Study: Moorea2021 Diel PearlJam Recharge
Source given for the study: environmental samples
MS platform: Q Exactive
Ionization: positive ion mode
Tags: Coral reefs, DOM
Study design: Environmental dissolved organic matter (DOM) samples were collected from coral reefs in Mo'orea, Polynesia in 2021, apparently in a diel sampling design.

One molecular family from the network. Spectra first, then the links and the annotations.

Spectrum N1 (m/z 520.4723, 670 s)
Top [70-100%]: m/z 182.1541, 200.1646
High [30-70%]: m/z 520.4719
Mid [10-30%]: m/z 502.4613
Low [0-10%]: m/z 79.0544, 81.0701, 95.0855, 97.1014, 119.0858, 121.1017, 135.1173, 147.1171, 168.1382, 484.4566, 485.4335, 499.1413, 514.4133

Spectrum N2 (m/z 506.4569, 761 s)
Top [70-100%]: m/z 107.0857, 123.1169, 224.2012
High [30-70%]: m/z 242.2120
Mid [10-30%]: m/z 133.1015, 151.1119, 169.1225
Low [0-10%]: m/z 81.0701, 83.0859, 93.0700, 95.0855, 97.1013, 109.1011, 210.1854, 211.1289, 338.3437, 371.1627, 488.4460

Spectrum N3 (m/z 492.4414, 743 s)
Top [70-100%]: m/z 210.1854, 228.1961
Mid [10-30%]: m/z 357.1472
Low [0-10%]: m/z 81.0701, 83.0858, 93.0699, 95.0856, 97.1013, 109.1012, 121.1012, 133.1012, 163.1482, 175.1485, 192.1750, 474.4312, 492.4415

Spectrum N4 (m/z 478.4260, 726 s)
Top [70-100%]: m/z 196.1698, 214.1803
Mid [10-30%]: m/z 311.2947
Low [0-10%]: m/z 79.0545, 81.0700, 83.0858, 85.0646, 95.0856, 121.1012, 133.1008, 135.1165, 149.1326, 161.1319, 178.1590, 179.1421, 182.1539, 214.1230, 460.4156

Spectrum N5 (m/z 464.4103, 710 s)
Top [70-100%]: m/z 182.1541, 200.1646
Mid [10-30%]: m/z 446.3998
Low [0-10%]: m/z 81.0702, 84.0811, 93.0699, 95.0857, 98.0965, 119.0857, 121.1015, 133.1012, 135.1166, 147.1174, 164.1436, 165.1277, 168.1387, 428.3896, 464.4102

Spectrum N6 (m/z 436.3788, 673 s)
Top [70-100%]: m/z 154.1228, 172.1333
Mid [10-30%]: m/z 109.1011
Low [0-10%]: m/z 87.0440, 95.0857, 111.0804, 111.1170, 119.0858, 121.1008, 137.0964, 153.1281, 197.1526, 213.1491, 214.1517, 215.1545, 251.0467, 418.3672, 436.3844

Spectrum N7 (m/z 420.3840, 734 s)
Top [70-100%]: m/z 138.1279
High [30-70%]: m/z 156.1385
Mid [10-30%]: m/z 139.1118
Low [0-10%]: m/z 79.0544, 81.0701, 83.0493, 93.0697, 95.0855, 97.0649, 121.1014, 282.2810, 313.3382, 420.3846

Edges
N3 vs N5: delta m/z 28.0311, +C2H4
N3 vs N4: delta m/z 14.0154, +CH2
N3 vs N7: delta m/z 72.0574, +C4H8O
N3 vs N6: delta m/z 56.0626, +C4H8
N2 vs N3: delta m/z 14.0156, +CH2
N1 vs N5: delta m/z 56.0620, +C4H8

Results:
N3: Lipid Cer 31:3;O2 (C31H57NO3, [M+H]+); chains and positions are not fixed.
N5: Ion formula C29H54NO3+; adduct and structure open.
N4: Ion formula C30H56NO3+; adduct and structure open. Likely class: Fatty Acyls.
N7: Ion formula C27H50NO2+; adduct and structure open.
N6: Main product ions: 213.1491 C12H21O3+, 172.1333 C9H18NO2+, 154.1228 C9H16NO+, 109.1011 C8H13+, 95.0857 C7H11+. Ion C27H50NO3+, likely [M+H]+ of C27H49NO3; structure open.
N2: Ion C32H60NO3+, likely [M+H]+ of C32H59NO3; structure open.
N1: Fragment formulas: 502.4613 C33H60NO2+, 200.1646 C11H22NO2+, 182.1541 C11H20NO+. Ion formula probably C33H62NO3+.
